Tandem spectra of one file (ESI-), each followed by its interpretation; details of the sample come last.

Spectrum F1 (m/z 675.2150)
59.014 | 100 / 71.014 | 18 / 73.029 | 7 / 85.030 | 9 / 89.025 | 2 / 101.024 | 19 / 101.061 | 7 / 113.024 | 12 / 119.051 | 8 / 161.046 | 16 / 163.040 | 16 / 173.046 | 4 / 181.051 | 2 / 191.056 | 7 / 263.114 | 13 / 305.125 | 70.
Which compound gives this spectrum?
Best ion formula, uncertain: C29H39O18-. Collision energy 27.5.
Peak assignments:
  305.125: C13H21O8-
  263.114: C11H19O7-
  191.056: C7H11O6-
  173.046: C7H9O5-
  163.040: C9H7O3-
  161.046: C6H9O5-
  119.051: C8H7O-
  113.024: C5H5O3-
  101.061: C5H9O2-
  101.024: C4H5O3-
  85.030: C4H5O2-
  73.029: C3H5O2-
  71.014: C3H3O2-
  59.014: C2H3O2-

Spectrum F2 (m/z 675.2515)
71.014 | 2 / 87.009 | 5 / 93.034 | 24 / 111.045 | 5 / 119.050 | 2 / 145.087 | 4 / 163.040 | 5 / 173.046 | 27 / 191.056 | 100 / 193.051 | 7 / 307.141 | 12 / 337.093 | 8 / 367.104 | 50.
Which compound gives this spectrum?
Precursor ion composition C30H43O17-; no structure assigned. Collision energy 27.5.
Peak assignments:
  367.104: C17H19O9-
  337.093: C16H17O8-
  307.141: C13H23O8-
  193.051: C10H9O4-
  191.056: C7H11O6-
  173.046: C7H9O5-
  163.040: C9H7O3-
  145.087: C7H13O3-
  111.045: C6H7O2-
  93.034: C6H5O-
  87.009: C3H3O3-

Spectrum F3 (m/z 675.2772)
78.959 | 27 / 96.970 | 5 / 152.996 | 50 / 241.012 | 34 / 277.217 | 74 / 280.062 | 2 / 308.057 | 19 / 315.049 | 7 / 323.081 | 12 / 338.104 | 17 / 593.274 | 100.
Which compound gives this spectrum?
Not annotated. Collision energy 27.5.

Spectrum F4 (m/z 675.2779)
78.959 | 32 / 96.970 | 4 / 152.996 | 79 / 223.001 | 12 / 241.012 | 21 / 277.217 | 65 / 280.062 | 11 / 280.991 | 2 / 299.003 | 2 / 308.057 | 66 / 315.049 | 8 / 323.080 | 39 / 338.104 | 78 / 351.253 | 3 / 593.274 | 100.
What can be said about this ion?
No confident match or formula. Collision energy 27.5.

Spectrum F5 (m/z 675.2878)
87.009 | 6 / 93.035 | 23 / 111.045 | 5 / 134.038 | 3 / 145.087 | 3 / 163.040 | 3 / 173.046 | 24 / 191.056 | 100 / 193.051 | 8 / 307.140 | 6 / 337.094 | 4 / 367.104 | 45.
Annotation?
Precursor ion composition C31H47O16-; no structure assigned. Collision energy 27.5.
Peak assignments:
  367.104: C17H19O9-
  307.140: C13H23O8-
  193.051: C10H9O4-
  191.056: C7H11O6-
  173.046: C7H9O5-
  111.045: C6H7O2-
  93.035: C6H5O-
  87.009: C3H3O3-

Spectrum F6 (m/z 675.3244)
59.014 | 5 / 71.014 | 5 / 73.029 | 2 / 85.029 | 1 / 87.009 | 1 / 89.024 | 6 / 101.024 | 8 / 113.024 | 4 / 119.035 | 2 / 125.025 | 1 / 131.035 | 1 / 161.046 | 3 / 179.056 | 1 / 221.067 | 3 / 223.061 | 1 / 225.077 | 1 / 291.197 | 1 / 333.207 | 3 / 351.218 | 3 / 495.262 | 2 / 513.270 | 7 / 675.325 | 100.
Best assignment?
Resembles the [M-H]- spectrum of Steviolbioside (C=C1CC23CCC4C(C)(C(=O)O)CCCC4(C)C2CCC1(OC1OC(CO)C(O)C(O)C1OC1OC(CO)C(O)C(O)C1O)C3, m/z 641.3179); the precursor differs by +H2O2. 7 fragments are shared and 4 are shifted. Ion C32H51O15-, neutral C32H52O15. The scaffold is a hypothesis. Collision energy 27.5.
Peak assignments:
  675.325: C32H51O15- precursor
  513.270: C26H41O10-
  495.262: C26H39O9-
  351.218: C20H31O5-
  119.035: C4H7O4-
  113.024: C5H5O3-
  101.024: C4H5O3-
  89.024: C3H5O3-
  85.029: C4H5O2-
  73.029: C3H5O2-
  71.014: C3H3O2-
  59.014: C2H3O2-

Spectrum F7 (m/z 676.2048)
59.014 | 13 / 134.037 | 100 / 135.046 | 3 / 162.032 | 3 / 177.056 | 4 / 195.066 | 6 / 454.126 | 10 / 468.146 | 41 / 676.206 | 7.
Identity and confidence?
No confident match or formula. Collision energy 27.5.

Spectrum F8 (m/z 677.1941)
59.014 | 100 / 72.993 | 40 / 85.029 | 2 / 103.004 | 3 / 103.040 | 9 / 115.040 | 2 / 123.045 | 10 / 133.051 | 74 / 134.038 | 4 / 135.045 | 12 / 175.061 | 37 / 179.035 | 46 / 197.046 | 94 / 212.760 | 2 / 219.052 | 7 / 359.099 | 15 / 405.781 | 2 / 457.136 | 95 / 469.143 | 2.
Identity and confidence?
Best ion formula, uncertain: C28H37O19-. Collision energy 27.5.
Possible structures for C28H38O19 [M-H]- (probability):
  Sucrose octaacetate, CC(=O)OCC1OC(OC2(COC(C)=O)OC(COC(C)=O)C(OC(C)=O)C2OC(C)=O)C(OC(C)=O)C(OC(C)=O)C1OC(C)=O 0.16
  other 0.84
Peak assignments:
  457.136: C20H25O12-
  359.099: C15H19O10-
  219.052: C8H11O7-
  197.046: C9H9O5-
  179.035: C9H7O4-
  175.061: C7H11O5-
  135.045: C8H7O2-
  133.051: C5H9O4-
  123.045: C7H7O2-
  103.040: C4H7O3-
  72.993: C2HO3-
  59.014: C2H3O2-

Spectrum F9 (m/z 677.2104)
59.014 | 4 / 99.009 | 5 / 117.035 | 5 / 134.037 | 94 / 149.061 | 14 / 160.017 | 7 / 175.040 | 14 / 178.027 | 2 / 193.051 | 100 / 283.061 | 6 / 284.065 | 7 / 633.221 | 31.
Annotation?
Composition C32H37O16-; not identified further. Collision energy 27.5.
Peak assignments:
  633.221: C31H37O14- (CO2 lost)
  283.061: C16H11O5-
  193.051: C10H9O4-
  175.040: C10H7O3-
  149.061: C9H9O2-
  134.037: C8H6O2-•
  117.035: C8H5O-
  99.009: C4H3O3-
  59.014: C2H3O2-

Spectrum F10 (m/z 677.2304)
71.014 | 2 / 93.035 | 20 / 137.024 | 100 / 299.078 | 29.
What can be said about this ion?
Composition C29H41O18-; not identified further. Class: Prenol lipids. Collision energy 27.5.
Peak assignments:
  299.078: C13H15O8-
  137.024: C7H5O3-
  93.035: C6H5O-

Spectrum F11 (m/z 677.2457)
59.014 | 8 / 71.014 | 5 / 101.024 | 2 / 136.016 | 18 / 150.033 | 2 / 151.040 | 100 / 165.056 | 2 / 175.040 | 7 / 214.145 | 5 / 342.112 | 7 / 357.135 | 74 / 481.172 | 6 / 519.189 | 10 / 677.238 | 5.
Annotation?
Composition C33H41O15-; not identified further. Class: Lignan glycosides. Collision energy 27.5.
Peak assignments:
  677.238: C33H41O15- precursor
  519.189: C26H31O11-
  481.172: C23H29O11-
  357.135: C20H21O6-
  175.040: C10H7O3-
  151.040: C8H7O3-
  136.016: C7H4O3-•
  71.014: C3H3O2-
  59.014: C2H3O2-

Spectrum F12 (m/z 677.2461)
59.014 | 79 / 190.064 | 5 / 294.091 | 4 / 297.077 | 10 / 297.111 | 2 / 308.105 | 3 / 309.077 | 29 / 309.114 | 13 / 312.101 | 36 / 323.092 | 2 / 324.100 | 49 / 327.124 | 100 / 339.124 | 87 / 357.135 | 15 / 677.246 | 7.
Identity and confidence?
Composition C33H41O15-; not identified further. Collision energy 27.5.
Peak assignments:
  677.246: C33H41O15- precursor
  357.135: C20H21O6-
  339.124: C20H19O5-
  327.124: C19H19O5-
  324.100: C19H16O5-•
  312.101: C18H16O5-•
  309.114: C19H17O4-
  309.077: C18H13O5-
  297.077: C17H13O5-
  59.014: C2H3O2-

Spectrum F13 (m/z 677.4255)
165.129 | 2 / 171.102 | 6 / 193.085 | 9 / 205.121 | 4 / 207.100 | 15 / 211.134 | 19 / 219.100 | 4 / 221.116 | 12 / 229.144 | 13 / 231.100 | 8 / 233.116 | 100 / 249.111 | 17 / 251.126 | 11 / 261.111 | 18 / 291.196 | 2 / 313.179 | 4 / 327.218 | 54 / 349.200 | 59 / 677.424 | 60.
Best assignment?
Lipid FA 18:2;O3 (C18H32O5, [2M+Na-2H]-), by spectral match. The places of the oxygens and of any double bond are not determined. Class: fatty acid. Collision energy 27.5.
Peak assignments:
  677.424: C36H62NaO10- precursor
  349.200: C18H30NaO5-
  327.218: C18H31O5-
  313.179: C18H26NaO3-
  291.196: C18H27O3-
  261.111: C13H18NaO4-
  251.126: C12H20NaO4-
  249.111: C12H18NaO4-
  233.116: C12H18NaO3-
  231.100: C12H16NaO3-
  229.144: C12H21O4-
  221.116: C11H18NaO3-
  219.100: C11H16NaO3-
  211.134: C12H19O3-
  207.100: C10H16NaO3-
  205.121: C11H18NaO2-
  193.085: C9H14NaO3-
  171.102: C9H15O3-
  165.129: C11H17O-

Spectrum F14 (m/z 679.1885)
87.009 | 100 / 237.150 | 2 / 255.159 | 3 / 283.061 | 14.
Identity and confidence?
The ion is best explained as C31H35O17-. Collision energy 27.5.
Peak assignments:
  283.061: C16H11O5-
  87.009: C3H3O3-

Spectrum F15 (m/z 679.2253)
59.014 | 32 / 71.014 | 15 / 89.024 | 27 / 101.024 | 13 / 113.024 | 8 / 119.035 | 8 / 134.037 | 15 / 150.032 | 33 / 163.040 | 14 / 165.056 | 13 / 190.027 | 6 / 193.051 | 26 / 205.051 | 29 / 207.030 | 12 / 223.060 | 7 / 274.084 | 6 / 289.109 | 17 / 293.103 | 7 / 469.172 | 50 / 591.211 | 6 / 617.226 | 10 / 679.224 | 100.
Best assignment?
Likely formula C32H40O16 ([M-H]-, ion C32H39O16-). Collision energy 27.5.
Peak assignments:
  679.224: C32H39O16- precursor
  617.226: C31H37O13- (CH2O3 lost)
  591.211: C29H35O13- (C3H4O3 lost)
  469.172: C22H29O11-
  293.103: C15H17O6-
  289.109: C16H17O5-
  274.084: C15H14O5-•
  207.030: C10H7O5-
  205.051: C11H9O4-
  193.051: C10H9O4-
  190.027: C10H6O4-•
  165.056: C9H9O3-
  163.040: C9H7O3-
  150.032: C8H6O3-•
  134.037: C8H6O2-•
  119.035: C4H7O4-
  113.024: C5H5O3-
  101.024: C4H5O3-
  89.024: C3H5O3-
  71.014: C3H3O2-
  59.014: C2H3O2-

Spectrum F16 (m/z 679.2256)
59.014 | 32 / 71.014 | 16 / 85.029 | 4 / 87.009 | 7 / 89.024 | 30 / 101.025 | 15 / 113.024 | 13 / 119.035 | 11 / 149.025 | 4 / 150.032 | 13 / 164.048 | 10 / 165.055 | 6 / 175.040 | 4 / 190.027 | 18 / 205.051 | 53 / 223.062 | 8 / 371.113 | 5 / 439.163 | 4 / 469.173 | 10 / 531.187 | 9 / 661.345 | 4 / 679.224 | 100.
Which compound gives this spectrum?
Likely formula C32H40O16 ([M-H]-, ion C32H39O16-). Collision energy 27.5.
Peak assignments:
  679.224: C32H39O16- precursor
  531.187: C27H31O11-
  469.173: C22H29O11-
  439.163: C21H27O10-
  371.113: C20H19O7-
  223.062: C11H11O5-
  205.051: C11H9O4-
  190.027: C10H6O4-•
  175.040: C10H7O3-
  165.055: C9H9O3-
  164.048: C9H8O3-•
  150.032: C8H6O3-•
  149.025: C8H5O3-
  119.035: C4H7O4-
  113.024: C5H5O3-
  101.025: C4H5O3-
  89.024: C3H5O3-
  87.009: C3H3O3-
  85.029: C4H5O2-
  71.014: C3H3O2-
  59.014: C2H3O2-

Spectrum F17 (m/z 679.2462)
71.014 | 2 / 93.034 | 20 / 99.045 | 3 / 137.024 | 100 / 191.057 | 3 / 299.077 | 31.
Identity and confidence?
Best ion formula, uncertain: C29H43O18-. Collision energy 27.5.
Peak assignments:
  299.077: C13H15O8-
  137.024: C7H5O3-
  93.034: C6H5O-

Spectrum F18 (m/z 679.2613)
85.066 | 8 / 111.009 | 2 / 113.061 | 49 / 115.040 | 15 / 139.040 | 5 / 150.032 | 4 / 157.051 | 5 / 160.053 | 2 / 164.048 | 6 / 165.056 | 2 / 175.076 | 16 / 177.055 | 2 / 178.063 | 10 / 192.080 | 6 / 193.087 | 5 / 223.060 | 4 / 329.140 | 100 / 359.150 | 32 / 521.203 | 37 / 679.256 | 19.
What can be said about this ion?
Likely formula C33H46O16 ([M-H-H2O]-, ion C33H43O15-). Collision energy 27.5.
Peak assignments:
  679.256: C33H43O15- precursor
  521.203: C26H33O11-
  359.150: C20H23O6-
  329.140: C19H21O5-
  193.087: C11H13O3-
  175.076: C11H11O2-
  157.051: C7H9O4-
  139.040: C7H7O3-
  115.040: C5H7O3-
  113.061: C6H9O2-
  85.066: C5H9O-

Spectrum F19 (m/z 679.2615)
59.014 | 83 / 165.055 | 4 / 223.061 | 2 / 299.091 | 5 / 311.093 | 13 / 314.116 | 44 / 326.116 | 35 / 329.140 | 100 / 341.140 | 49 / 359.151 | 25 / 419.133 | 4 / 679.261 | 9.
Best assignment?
Best formula C33H44O15 as [M-H]-; not identified further. Collision energy 27.5.
Peak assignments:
  679.261: C33H43O15- precursor
  419.133: C21H23O9-
  359.151: C20H23O6-
  341.140: C20H21O5-
  329.140: C19H21O5-
  326.116: C19H18O5-•
  314.116: C18H18O5-•
  311.093: C18H15O5-
  299.091: C17H15O5-
  165.055: C9H9O3-
  59.014: C2H3O2-

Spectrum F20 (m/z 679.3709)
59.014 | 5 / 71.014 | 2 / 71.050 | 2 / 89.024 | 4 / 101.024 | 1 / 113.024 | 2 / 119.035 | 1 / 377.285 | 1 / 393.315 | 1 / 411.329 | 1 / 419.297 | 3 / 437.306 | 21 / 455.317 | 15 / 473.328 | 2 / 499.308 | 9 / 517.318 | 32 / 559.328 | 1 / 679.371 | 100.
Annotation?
C36H56O12, seen as [M-H]-. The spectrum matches Suavissimoside R1, CC1CCC2(C(=O)OC3OC(CO)C(O)C(O)C3O)CCC3(C)C(=CCC4C5(C)CC(O)C(O)C(C)(C(=O)O)C5CCC43C)C2C1(C)O (MSI level 2). The spectrum does not separate it from Glucopyranose, 1-O-[(2alpha,3beta,5xi,9xi,18xi)-2,3,19,24-tetrahydroxy-24,28-dioxoolean-12-en-28-yl]- (CC1(C)CCC2(C(=O)OC3OC(CO)C(O)C(O)C3O)CCC3(C)C(=CCC4C5(C)CC(O)C(O)C(C)(C(=O)O)C5CCC43C)C2C1O). Collision energy 27.5.
Peak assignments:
  679.371: C36H55O12- precursor
  559.328: C32H47O8-
  517.318: C30H45O7-
  499.308: C30H43O6-
  455.317: C29H43O4-
  437.306: C29H41O3-
  419.297: C29H39O2-
  119.035: C4H7O4-
  101.024: C4H5O3-
  89.024: C3H5O3-
  71.050: C4H7O-
  71.014: C3H3O2-
  59.014: C2H3O2-

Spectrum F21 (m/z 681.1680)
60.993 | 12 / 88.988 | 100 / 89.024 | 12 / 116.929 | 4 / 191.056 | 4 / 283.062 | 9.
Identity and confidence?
Best ion formula, uncertain: C30H33O18-. Collision energy 27.5.
Peak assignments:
  283.062: C16H11O5-
  89.024: C3H5O3-
  88.988: C2HO4-
  60.993: CHO3-

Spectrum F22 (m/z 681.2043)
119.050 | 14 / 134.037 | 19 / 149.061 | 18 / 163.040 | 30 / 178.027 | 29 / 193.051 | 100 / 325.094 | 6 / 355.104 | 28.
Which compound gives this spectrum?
Likely formula C31H38O17 ([M-H]-, ion C31H37O17-). Collision energy 27.5.
Peak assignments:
  355.104: C16H19O9-
  325.094: C15H17O8-
  193.051: C10H9O4-
  178.027: C9H6O4-•
  163.040: C9H7O3-
  149.061: C9H9O2-
  134.037: C8H6O2-•
  119.050: C8H7O-

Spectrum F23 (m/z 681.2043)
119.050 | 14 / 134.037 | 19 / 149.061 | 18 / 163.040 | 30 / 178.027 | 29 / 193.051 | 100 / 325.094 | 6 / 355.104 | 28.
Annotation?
Likely formula C31H38O17 ([M-H]-, ion C31H37O17-). Collision energy 27.5.
Peak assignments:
  355.104: C16H19O9-
  325.094: C15H17O8-
  193.051: C10H9O4-
  178.027: C9H6O4-•
  163.040: C9H7O3-
  149.061: C9H9O2-
  134.037: C8H6O2-•
  119.050: C8H7O-

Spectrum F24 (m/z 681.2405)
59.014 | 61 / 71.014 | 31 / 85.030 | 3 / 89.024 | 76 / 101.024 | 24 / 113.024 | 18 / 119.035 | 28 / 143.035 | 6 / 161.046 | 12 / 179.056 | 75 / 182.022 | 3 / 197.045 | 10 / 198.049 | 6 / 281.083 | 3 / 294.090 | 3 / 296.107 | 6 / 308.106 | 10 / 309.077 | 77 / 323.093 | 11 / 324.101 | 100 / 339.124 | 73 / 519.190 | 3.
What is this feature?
Likely formula C32H42O16 ([M-H]-, ion C32H41O16-). Collision energy 27.5.
Peak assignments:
  339.124: C20H19O5-
  324.101: C19H16O5-•
  323.093: C19H15O5-
  309.077: C18H13O5-
  197.045: C9H9O5-
  179.056: C6H11O6-
  161.046: C6H9O5-
  143.035: C6H7O4-
  119.035: C4H7O4-
  113.024: C5H5O3-
  101.024: C4H5O3-
  89.024: C3H5O3-
  71.014: C3H3O2-
  59.014: C2H3O2-

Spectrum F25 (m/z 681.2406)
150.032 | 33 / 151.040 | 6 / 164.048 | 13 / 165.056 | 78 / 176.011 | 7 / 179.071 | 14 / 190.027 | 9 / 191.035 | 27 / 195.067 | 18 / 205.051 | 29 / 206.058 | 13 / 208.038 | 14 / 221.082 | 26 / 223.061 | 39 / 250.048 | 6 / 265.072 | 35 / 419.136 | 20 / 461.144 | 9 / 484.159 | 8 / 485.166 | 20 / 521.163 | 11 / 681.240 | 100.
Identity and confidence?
Likely formula C32H42O16 ([M-H]-, ion C32H41O16-). Collision energy 27.5.
Peak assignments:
  681.240: C32H41O16- precursor
  485.166: C22H29O12-
  484.159: C22H28O12-•
  461.144: C23H25O10-
  419.136: C21H23O9-
  265.072: C13H13O6-
  223.061: C11H11O5-
  221.082: C12H13O4-
  208.038: C10H8O5-•
  206.058: C11H10O4-•
  205.051: C11H9O4-
  195.067: C10H11O4-
  191.035: C10H7O4-
  190.027: C10H6O4-•
  179.071: C10H11O3-
  165.056: C9H9O3-
  164.048: C9H8O3-•
  151.040: C8H7O3-
  150.032: C8H6O3-•

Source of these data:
Study organism: Coptis chinensis
Acquired on: Q Exactive
Title: Reference metabolome of Coptis chinensis, several tissues, redundant spectra removed
